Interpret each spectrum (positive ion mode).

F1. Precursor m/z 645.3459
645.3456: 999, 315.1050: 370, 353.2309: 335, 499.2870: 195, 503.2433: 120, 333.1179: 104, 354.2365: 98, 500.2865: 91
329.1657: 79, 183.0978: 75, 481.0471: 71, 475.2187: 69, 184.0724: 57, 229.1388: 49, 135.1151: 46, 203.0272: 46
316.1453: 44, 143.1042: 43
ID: C30H54NaO13+; most likely C30H54O13 as [M+Na]+. No structure assigned. RT 378 s.
Peak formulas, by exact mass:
183.0978 C8H16NaO3+
499.2870 C24H44NaO9+
503.2433 C22H40NaO11+
645.3456 C30H54NaO13+ (precursor)
Chance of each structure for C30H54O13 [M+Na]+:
CCCCCCCC(CC(=O)OC(CCCCC)CC(=O)O)OC1OC(C)C(O)C(O)C1OC1OC(C)C(O)C(O)C1O, p=0.43
CCCCCCC(CC(=O)O)OC(=O)CC(CCCCCC)OC1OC(C)C(O)C(O)C1OC1OC(C)C(O)C(O)C1O, p=0.09
CCCCCCCC(CC(=O)O)OC(=O)CC(CCCCC)OC1OC(C)C(O)C(O)C1OC1OC(C)C(O)C(O)C1O, p=0.08
other, p=0.40

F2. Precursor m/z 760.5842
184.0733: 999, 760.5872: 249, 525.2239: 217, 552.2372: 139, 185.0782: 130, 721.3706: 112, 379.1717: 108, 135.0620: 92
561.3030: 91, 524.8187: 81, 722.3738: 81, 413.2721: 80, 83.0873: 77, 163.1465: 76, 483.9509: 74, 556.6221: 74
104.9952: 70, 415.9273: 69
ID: Level 3: PC 34:1 | C42H82NO8P | [M+H]+. RT 442 s.
Peak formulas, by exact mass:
184.0733 C5H15NO4P+
760.5872 C42H83NO8P+ (precursor)

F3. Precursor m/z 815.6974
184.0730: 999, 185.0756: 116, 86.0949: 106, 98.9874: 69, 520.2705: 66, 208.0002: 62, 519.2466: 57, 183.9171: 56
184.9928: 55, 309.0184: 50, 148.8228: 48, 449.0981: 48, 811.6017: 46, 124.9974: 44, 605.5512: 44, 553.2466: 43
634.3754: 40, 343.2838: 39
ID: sphingomyelin; SM 42:1;O2; C47H95N2O6P; [M+H]+. RT 495 s.
Peak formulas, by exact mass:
124.9974 C4HN2O3+
184.0730 C5H15NO4P+
208.0002 C5H7NO6P+

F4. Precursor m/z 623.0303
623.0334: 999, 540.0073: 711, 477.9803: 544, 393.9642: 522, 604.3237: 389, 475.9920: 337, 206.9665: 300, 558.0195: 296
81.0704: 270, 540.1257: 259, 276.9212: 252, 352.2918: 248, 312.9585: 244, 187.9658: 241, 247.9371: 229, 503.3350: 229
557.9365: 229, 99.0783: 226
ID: Unassigned. RT 484 s.

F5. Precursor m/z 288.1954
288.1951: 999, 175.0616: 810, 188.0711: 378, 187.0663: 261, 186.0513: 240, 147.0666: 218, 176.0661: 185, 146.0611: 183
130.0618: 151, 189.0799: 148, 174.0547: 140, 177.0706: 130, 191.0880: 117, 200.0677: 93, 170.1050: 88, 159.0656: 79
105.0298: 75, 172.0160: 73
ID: Composition C18H26NO2+; not identified further. Likely class: Quinolines and derivatives. RT 440 s.
Peak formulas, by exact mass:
146.0611 C9H8NO+
174.0547 C10H8NO2+
188.0711 C11H10NO2+
288.1951 C18H26NO2+ (precursor)

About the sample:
Organism listed for the study: Homo sapiens
Acquired on: maXis
Preparation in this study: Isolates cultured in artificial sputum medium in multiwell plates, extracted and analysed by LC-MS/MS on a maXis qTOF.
Material: culture
Medium: artificial sputum medium
Study: CF Strains ASM Media
